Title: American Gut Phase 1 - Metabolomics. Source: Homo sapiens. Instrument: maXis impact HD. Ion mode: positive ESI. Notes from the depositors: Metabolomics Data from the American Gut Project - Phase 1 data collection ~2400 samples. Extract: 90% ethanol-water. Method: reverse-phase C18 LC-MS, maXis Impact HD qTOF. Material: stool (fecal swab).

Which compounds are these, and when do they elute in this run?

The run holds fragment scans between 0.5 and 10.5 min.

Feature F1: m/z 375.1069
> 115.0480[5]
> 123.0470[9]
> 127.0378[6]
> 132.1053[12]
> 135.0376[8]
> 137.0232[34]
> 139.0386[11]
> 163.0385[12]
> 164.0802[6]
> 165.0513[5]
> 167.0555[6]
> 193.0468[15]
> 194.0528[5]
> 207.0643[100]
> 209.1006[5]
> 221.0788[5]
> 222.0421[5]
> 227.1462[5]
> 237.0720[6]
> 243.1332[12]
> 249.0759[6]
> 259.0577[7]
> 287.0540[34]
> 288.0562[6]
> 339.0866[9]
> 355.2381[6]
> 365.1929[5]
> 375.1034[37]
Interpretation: Composition C19H19O8+; not identified further. Observed at 2.74 min.
Ranked candidates for C19H18O8 [M+H]+: COc1cc(O)c2c(c1)OC1C(O)Oc3cc(OC)c(OC)cc3C1C2=O, p=0.08 | 6-Deoxyclitoracetal, COc1cc(O)c2c(c1)OC1COc3cc(OC)c(OC)cc3C1(O)C2=O, p=0.06 | COc1cc(O)c(C=O)c(OC2COc3cc(OC)c(OC)cc3C2=O)c1, p=0.05 | other, p=0.81
Fragment ions: 127.0378 C6H7O3+ | 137.0232 C7H5O3+ | 139.0386 C7H7O3+ | 163.0385 C9H7O3+ | 167.0555 C5H11O6+ | 207.0643 C11H11O4+ | 249.0759 C13H13O5+ | 287.0540 C15H11O6+ loss of C4H8O2 | 339.0866 C19H15O6+ loss of 2 H2O | 375.1034 C19H19O8+ precursor

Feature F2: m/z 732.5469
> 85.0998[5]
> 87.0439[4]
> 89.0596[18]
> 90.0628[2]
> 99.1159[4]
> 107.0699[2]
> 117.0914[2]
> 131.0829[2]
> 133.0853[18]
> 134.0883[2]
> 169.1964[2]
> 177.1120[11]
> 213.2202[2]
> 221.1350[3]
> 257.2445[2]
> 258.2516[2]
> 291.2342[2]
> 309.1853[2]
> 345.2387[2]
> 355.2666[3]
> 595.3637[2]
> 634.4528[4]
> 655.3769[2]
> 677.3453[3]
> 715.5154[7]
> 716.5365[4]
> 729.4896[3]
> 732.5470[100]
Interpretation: Composition C36H78NO13+; not identified further. Class: Organooxygen compounds. Observed at 6.54 min.
Fragment ions: 87.0439 C4H7O2+ | 89.0596 C4H9O2+ | 99.1159 C7H15+ | 107.0699 C4H11O3+ | 117.0914 C6H13O2+ | 213.2202 C14H29O+ | 309.1853 C21H25O2+ | 634.4528 C33H64NO10+ loss of C3H14O3 | 715.5154 C36H75O13+ loss of NH3 | 732.5470 C36H78NO13+ precursor

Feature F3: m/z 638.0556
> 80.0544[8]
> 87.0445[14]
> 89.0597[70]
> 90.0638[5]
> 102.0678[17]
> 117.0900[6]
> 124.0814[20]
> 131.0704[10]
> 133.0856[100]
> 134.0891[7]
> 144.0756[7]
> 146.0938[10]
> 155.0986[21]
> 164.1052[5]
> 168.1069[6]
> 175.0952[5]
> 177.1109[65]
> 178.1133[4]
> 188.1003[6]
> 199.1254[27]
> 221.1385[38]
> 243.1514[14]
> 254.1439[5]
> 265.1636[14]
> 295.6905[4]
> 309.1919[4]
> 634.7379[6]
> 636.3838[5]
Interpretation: C17H19FN9O13P2+ fits the precursor and fragments; [M+H]+ of C17H18FN9O13P2. Structure not assigned. Observed at 3.95 min.
Fragment ions: 87.0445 C4H7O2+ | 89.0597 C4H9O2+ | 117.0900 C6H13O2+ | 131.0704 C6H11O3+ | 144.0756 C5H10N3O2+ | 175.0952 C8H15O4+

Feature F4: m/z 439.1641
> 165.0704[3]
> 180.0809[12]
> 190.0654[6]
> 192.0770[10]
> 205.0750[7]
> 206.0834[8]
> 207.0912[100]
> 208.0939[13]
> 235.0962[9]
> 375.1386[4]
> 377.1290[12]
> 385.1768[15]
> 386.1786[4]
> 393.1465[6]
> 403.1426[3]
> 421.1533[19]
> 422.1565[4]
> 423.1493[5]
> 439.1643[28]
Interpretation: Composition C22H24ClN6O2+; not identified further. Observed at 3.47 min.
Fragment ions: 180.0809 C13H10N+ | 190.0654 C14H8N+ | 192.0770 C9H10N3O2+ | 205.0750 C14H9N2+ | 207.0912 C14H11N2+ | 385.1768 C22H21N6O+ loss of H3ClO | 421.1533 C22H22ClN6O+ loss of H2O | 439.1643 C22H24ClN6O2+ precursor

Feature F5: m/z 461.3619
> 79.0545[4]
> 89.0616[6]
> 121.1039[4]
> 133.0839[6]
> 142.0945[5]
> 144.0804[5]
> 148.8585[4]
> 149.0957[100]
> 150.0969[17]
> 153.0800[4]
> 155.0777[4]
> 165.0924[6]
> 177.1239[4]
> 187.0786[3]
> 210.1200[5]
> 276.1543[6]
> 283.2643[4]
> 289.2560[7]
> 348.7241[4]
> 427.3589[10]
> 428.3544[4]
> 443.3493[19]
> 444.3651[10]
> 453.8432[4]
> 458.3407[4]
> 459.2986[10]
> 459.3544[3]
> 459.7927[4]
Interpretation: Composition C29H49O4+; not identified further. Observed at 7.42 min.
Fragment ions: 149.0957 C10H13O+ | 443.3493 C29H47O3+ loss of H2O
